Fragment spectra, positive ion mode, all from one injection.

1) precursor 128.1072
69.0341	20
69.0706	26
70.0659	999	C4H8N+
83.0861	23
84.0811	27
86.0605	58	C4H8NO+
87.9294	22
88.0762	50	C4H10NO+
110.0970	42	C7H12N+
111.0919	62
128.1071	738	C7H14NO+ (precursor)
Call: Composition C7H14NO+; not identified further. (p = 0.99). Observed at 6.9 min.

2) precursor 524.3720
60.0815	109	C3H10N+
71.0862	108	C5H11+
73.0291	73	C3H5O2+
81.0705	94	C6H9+
83.0863	70	C6H11+
86.0971	265	C5H12N+
89.0603	199
95.0859	68	C7H11+
104.1074	660	C5H14NO+
121.1015	65	C9H13+
125.0000	96	C2H6O4P+
184.0734	999	C5H15NO4P+
507.4210	117
524.3748	448	C26H55NO7P+ (precursor)
Call: LPC 18:0, C26H54NO7P, [M+H]+; lysophosphatidylcholine by its class-specific fragments. Branching and the place of the chain on the backbone are not determined. Observed at 6.5 min.

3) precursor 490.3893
83.0862	131	C6H11+
100.1125	999	C6H14N+
Call: Composition C30H52NO4+; not identified further. Likely class: Steroids and steroid derivatives. (p = 0.99). Observed at 6.6 min.

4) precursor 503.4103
67.0550	259	C5H7+
69.0706	332	C5H9+
81.0705	409	C6H9+
83.0860	186	C6H11+
93.0704	218	C7H9+
95.0862	314	C7H11+
97.1016	191	C7H13+
107.0858	185	C8H11+
109.1017	249	C8H13+
119.0855	191	C9H11+
121.1014	188	C9H13+
133.1013	213	C10H13+
467.3869	286
503.4133	999	C32H55O4+ (precursor)
Call: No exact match. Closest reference: Panaxadiol, CC1(C)CCCC(C)(C2CCC3(C)C2C(O)CC2C4(C)CCC(O)C(C)(C)C4CCC23C)O1 ([M+H]+ 461.3989), shifted by +42.0106 (+C2H2O). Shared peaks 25, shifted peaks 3. Ion C32H55O4+, neutral C32H54O4. Treat the relationship as a lead only. Observed at 6.8 min.

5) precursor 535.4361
67.0550	190	C5H7+
69.0706	215	C5H9+
81.0706	266	C6H9+
83.0498	138	C5H7O+
83.0862	169	C6H11+
93.0704	138	C7H9+
95.0861	240	C7H11+
97.1017	140	C7H13+
111.0444	473	C6H7O2+
115.0756	195	C6H11O2+
119.0858	125	C9H11+
143.0703	131	C7H11O3+
517.4260	205	C33H57O4+
535.4366	999	C33H59O5+ (precursor)
Call: Formula only (level 4): ion C33H59O5+; adduct uncertain. Observed at 6.9 min.

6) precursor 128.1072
70.0659	999	C4H8N+
82.0658	36
83.0863	49	C6H11+
84.0814	58	C5H10N+
88.0765	50	C4H10NO+
92.0216	40
110.0966	42	C7H12N+
128.1072	709	C7H14NO+ (precursor)
Call: Composition C7H14NO+; not identified further. (p = 0.99). Observed at 6.4 min.

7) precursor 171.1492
55.0550	30	C4H7+
70.0659	44	C4H8N+
72.0451	476	C3H6NO+
83.0861	119	C6H11+
89.0715	623	C3H9N2O+
92.0210	22
109.1013	21
110.0968	20
111.0918	99	C6H11N2+
112.1123	22
148.9770	18
171.1491	999	C9H19N2O+ (precursor)
Call: Ion C9H19N2O+, likely [M+H]+ of C9H18N2O; structure open. (p = 0.92). Observed at 6.7 min.
Structure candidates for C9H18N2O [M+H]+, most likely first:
3-Cyclohexyl-1,1-dimethylurea, CN(C)C(=O)NC1CCCCC1: 0.28
not listed: 0.72

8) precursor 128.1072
70.0658	999	C4H8N+
82.0656	48	C5H8N+
83.0862	39
84.0814	47	C5H10N+
88.0762	45	C4H10NO+
110.0969	45	C7H12N+
111.0919	35
128.1071	652	C7H14NO+ (precursor)
Call: Composition C7H14NO+; not identified further. (p = 0.99). Observed at 6.7 min.

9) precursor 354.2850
57.0707	35
59.0500	209	C3H7O+
83.0861	24
87.0447	124	C4H7O2+
89.0603	27
101.0966	40
103.0758	999	C5H11O2+
104.0793	26
119.0704	36
163.1328	25
175.1328	69	C9H19O3+
195.0363	23
269.3019	24
354.2845	48	C17H40NO6+ (precursor)
Call: Ion C17H40NO6+, likely [M+NH4]+ of C17H36O6; structure open. Likely class: Organooxygen compounds. (p = 0.95). Observed at 6.7 min.
Structure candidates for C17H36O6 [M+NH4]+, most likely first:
CCCCOCCOCCOCOCCOCCOCCCC: 0.42
not listed: 0.58

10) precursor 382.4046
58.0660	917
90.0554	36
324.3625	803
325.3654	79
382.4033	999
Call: Unassigned. Observed at 6.5 min.

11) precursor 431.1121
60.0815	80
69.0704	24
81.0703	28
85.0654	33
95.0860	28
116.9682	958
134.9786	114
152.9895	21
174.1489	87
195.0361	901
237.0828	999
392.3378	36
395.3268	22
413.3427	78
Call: No confident match or formula. Observed at 6.5 min.

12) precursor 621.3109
57.0707	328	C4H9+
147.1168	166	C11H15+
159.0805	109	C11H11O+
215.1431	136	C15H19O+
223.0518	999	C11H12O3P+
241.0622	154
271.2054	182
279.1144	329
335.1769	190	C12H33O6P2+
433.1541	92
453.1229	242
509.1854	475
565.2482	320
621.3106	645	C33H51O7P2+ (precursor)
Call: Ion C33H51O7P2+, likely [M+H]+ of C33H50O7P2; structure open. Likely class: Benzene and substituted derivatives. (p = 0.95). Observed at 6.9 min.
Structure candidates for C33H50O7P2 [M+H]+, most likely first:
CC(C)(C)c1ccc(OP2OCC3(CO2)COP(=O)(Oc2ccc(C(C)(C)C)cc2C(C)(C)C)OC3)c(C(C)(C)C)c1: 0.30
not listed: 0.70

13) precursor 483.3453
57.0706	153	C4H9+
71.0864	232	C5H11+
81.0702	28	C6H9+
85.1016	183	C6H13+
92.0201	139
95.0861	47	C7H11+
101.0601	98	C5H9O2+
111.0443	115	C6H7O2+
129.0548	126	C6H9O3+
147.0650	115	C6H11O4+
246.1584	55
260.1750	131
297.2439	39	C18H33O3+
483.3442	999	C29H48NaO4+ (precursor)
Call: Composition C29H48NaO4+; not identified further. Another ion of the same compound would help confirm this. (p = 0.96). Observed at 7.2 min.

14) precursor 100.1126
55.0551	233	C4H7+
59.0499	868
60.0452	32
83.0861	999	C6H11+
84.0893	41
100.1125	314	C6H14N+ (precursor)
Call: Composition C6H14N+; not identified further. (p = 0.97). Observed at 7.1 min.

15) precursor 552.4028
60.0816	80	C3H10N+
86.0970	270	C5H12N+
104.1074	795	C5H14NO+
124.9999	109	C2H6O4P+
184.0733	999	C5H15NO4P+
534.3909	64
552.4025	539	C28H59NO7P+ (precursor)
Call: [M+H]+ of LPC 20:0, C28H58NO7P (rule-based lipid annotation). The spectrum gives chain length, not branching or attachment site. Observed at 6.4 min.

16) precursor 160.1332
58.0660	39
72.0451	235	C3H6NO+
72.0814	22
84.0814	896	C5H10N+
85.0847	22
98.9848	67
114.0550	46
117.9637	47
133.0760	21
142.0989	40
142.1227	999	C8H16NO+
143.0817	58
143.1259	75
160.1333	48	C8H18NO2+ (precursor)
Call: Composition C8H18NO2+; not identified further. (p = 1.00). Observed at 6.4 min.

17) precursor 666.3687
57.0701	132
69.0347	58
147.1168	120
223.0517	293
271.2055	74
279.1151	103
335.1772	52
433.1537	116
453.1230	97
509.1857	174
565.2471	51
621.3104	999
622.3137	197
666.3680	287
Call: Unknown. Observed at 6.9 min.

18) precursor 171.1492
55.0550	31	C4H7+
70.0659	63	C4H8N+
72.0451	489	C3H6NO+
83.0861	124	C6H11+
84.0814	19
89.0715	670	C3H9N2O+
110.0966	23
111.0920	89	C6H11N2+
112.1123	27	C7H14N+
128.1070	17
148.9768	19
171.1491	999	C9H19N2O+ (precursor)
Call: Ion C9H19N2O+, likely [M+H]+ of C9H18N2O; structure open. (p = 0.92). Observed at 6.6 min.
Structure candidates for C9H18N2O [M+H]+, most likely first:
3-Cyclohexyl-1,1-dimethylurea, CN(C)C(=O)NC1CCCCC1: 0.28
not listed: 0.72

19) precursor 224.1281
58.0659	115	C3H8N+
60.0815	80	C3H10N+
79.0547	96	C6H7+
91.0544	74	C7H7+
93.0703	399	C7H9+
98.9847	31
107.0856	32	C8H11+
121.0650	188	C8H9O+
121.1012	25	C9H13+
149.0232	65
163.0393	23
165.0544	390	C9H9O3+
166.0578	20
224.1277	999	C12H18NO3+ (precursor)
Call: Composition C12H18NO3+; not identified further. (p = 1.00). Observed at 6.7 min.
Structure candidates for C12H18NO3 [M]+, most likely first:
tyrosine betaine, C[N+](C)(C)C(Cc1ccc(O)cc1)C(=O)O: 0.10
C[N+](C)(C)CC(OC(=O)O)c1ccccc1 (in silico): 0.05
not listed: 0.85

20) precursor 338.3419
55.0550	138	C4H7+
57.0707	217	C4H9+
67.0549	117	C5H7+
69.0706	444	C5H9+
71.0862	133	C5H11+
81.0706	246	C6H9+
83.0862	425	C6H11+
95.0861	231	C7H11+
97.1016	272	C7H13+
100.0763	134	C5H10NO+
109.1014	174	C8H13+
121.1013	132	C9H13+
321.3141	187
338.3419	999	C22H44NO+ (precursor)
Call: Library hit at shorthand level: FA 22:1 amide | C22H43NO | [M+H]+. Double-bond position and branching are not determined. Observed at 6.5 min.

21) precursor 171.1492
55.0550	33	C4H7+
68.0501	19
70.0659	37	C4H8N+
72.0451	463	C3H6NO+
83.0861	143	C6H11+
89.0715	711	C3H9N2O+
92.0197	17
111.0921	117	C6H11N2+
112.1123	26
148.9773	28
171.1491	999	C9H19N2O+ (precursor)
Call: Ion C9H19N2O+, likely [M+H]+ of C9H18N2O; structure open. (p = 0.92). Observed at 6.9 min.
Structure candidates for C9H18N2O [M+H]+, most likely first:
3-Cyclohexyl-1,1-dimethylurea, CN(C)C(=O)NC1CCCCC1: 0.28
not listed: 0.72

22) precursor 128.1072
69.0341	33
70.0659	999	C4H8N+
82.0657	33
83.0861	40	C6H11+
84.0814	49	C5H10N+
92.0222	41
110.0966	30
111.0919	33
128.1072	693	C7H14NO+ (precursor)
Call: Composition C7H14NO+; not identified further. (p = 0.99). Observed at 7.1 min.

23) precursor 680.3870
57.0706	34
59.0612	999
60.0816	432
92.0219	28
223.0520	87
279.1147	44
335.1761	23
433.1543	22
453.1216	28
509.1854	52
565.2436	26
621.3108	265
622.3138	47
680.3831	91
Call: No annotation. Observed at 7.1 min.

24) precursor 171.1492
55.0550	32	C4H7+
70.0657	51	C4H8N+
72.0451	512	C3H6NO+
83.0861	151	C6H11+
89.0715	730	C3H9N2O+
111.0920	123	C6H11N2+
112.1123	27
171.1491	999	C9H19N2O+ (precursor)
Call: Ion C9H19N2O+, likely [M+H]+ of C9H18N2O; structure open. (p = 0.92). Observed at 7.1 min.
Structure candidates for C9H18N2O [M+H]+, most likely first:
3-Cyclohexyl-1,1-dimethylurea, CN(C)C(=O)NC1CCCCC1: 0.28
not listed: 0.72

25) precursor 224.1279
58.0658	69	C3H8N+
60.0816	65	C3H10N+
67.0549	25	C5H7+
79.0549	113	C6H7+
91.0545	70	C7H7+
92.0223	86
93.0705	461	C7H9+
95.0860	26	C7H11+
98.9845	33
107.0859	64	C8H11+
121.0649	208	C8H9O+
163.1482	26
165.0544	354	C9H9O3+
224.1277	999	C12H18NO3+ (precursor)
Call: Composition C12H18NO3+; not identified further. (p = 1.00). Observed at 6.5 min.
Structure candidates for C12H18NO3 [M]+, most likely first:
tyrosine betaine, C[N+](C)(C)C(Cc1ccc(O)cc1)C(=O)O: 0.10
C[N+](C)(C)CC(OC(=O)O)c1ccccc1 (in silico): 0.05
not listed: 0.85

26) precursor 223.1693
67.0550	212	C5H7+
79.0548	281	C6H7+
81.0705	226	C6H9+
93.0704	999	C7H9+
95.0859	238	C7H11+
107.0859	460	C8H11+
121.0648	164	C8H9O+
121.1015	290	C9H13+
135.0804	239	C9H11O+
149.0959	244	C10H13O+
163.1480	638	C12H19+
187.1478	154
205.1589	235	C14H21O+
223.1689	259	C14H23O2+ (precursor)
Call: Composition C14H23O2+; not identified further. (p = 1.00). Observed at 7.1 min.

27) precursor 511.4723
57.0708	857	C4H9+
59.0613	329
67.0550	87	C5H7+
69.0706	158	C5H9+
71.0863	999	C5H11+
81.0705	138	C6H9+
85.1018	765	C6H13+
89.0603	152
101.0602	402	C5H9O2+
111.0445	303	C6H7O2+
129.0544	329	C6H9O3+
147.0653	184	C6H11O4+
311.2573	372
469.3289	157
Call: Composition C32H63O4+; not identified further. Likely class: Fatty Acyls. (p = 0.99). Observed at 6.6 min.

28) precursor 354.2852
57.0707	43	C4H9+
59.0500	179	C3H7O+
59.0612	30
83.0861	35
87.0446	103	C4H7O2+
101.0967	36
103.0758	999	C5H11O2+
119.0704	41	C5H11O3+
175.1331	80	C9H19O3+
269.3034	35
325.1528	32
354.2846	49	C17H40NO6+ (precursor)
Call: Ion C17H40NO6+, likely [M+NH4]+ of C17H36O6; structure open. Likely class: Organooxygen compounds. (p = 0.95). Observed at 6.8 min.
Structure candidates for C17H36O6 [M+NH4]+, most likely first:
CCCCOCCOCCOCOCCOCCOCCCC: 0.42
not listed: 0.58

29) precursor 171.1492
55.0550	39	C4H7+
68.0501	19
70.0659	55	C4H8N+
72.0451	454	C3H6NO+
83.0862	134	C6H11+
84.0813	20
89.0715	714	C3H9N2O+
110.0969	21
111.0920	102	C6H11N2+
112.1121	30	C7H14N+
148.9771	18
171.1491	999	C9H19N2O+ (precursor)
Call: Ion C9H19N2O+, likely [M+H]+ of C9H18N2O; structure open. (p = 0.92). Observed at 6.4 min.
Structure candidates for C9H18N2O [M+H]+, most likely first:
3-Cyclohexyl-1,1-dimethylurea, CN(C)C(=O)NC1CCCCC1: 0.28
not listed: 0.72

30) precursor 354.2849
55.0550	26
57.0708	42	C4H9+
59.0500	198	C3H7O+
87.0446	123	C4H7O2+
89.0602	22
92.0234	22
101.0966	33
103.0758	999	C5H11O2+
119.0704	35
163.1330	24
175.1328	97	C9H19O3+
195.0364	23
325.1535	29
354.2862	42	C17H40NO6+ (precursor)
Call: Ion C17H40NO6+, likely [M+NH4]+ of C17H36O6; structure open. Likely class: Organooxygen compounds. (p = 0.95). Observed at 6.5 min.
Structure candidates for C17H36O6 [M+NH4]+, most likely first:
CCCCOCCOCCOCOCCOCCOCCCC: 0.42
not listed: 0.58

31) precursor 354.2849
57.0708	41	C4H9+
59.0500	183	C3H7O+
87.0446	110	C4H7O2+
101.0965	30
103.0758	999	C5H11O2+
104.0791	28
119.0706	30
163.1329	32
175.1325	74
268.3009	35
269.3030	142
270.3076	31
312.3093	42
354.2854	38	C17H40NO6+ (precursor)
Call: Ion C17H40NO6+, likely [M+NH4]+ of C17H36O6; structure open. Likely class: Organooxygen compounds. (p = 0.93). Observed at 7.1 min.
Structure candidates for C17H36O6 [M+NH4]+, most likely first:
CCCCOCCOCCOCOCCOCCOCCCC: 0.42
not listed: 0.58

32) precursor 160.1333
58.0659	43	C3H8N+
72.0452	216	C3H6NO+
84.0814	953	C5H10N+
85.0845	22
98.9847	57
117.9632	38
142.0978	43
142.1227	999	C8H16NO+
143.1261	57
Call: Composition C8H18NO2+; not identified further. (p = 1.00). Observed at 6.6 min.

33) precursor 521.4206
55.0551	199	C4H7+
67.0550	259	C5H7+
69.0706	343	C5H9+
81.0705	344	C6H9+
83.0862	341	C6H11+
93.0704	177	C7H9+
95.0861	338	C7H11+
97.1017	264	C7H13+
101.0602	399	C5H9O2+
109.1016	185	C8H13+
111.0445	359	C6H7O2+
133.1012	162	C10H13+
503.4099	312
521.4222	999	C32H57O5+ (precursor)
Call: The ion is best explained as C32H57O5+. Observed at 6.9 min.

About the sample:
Organism: Homo sapiens
Instrument: Q-Exactive MS
Study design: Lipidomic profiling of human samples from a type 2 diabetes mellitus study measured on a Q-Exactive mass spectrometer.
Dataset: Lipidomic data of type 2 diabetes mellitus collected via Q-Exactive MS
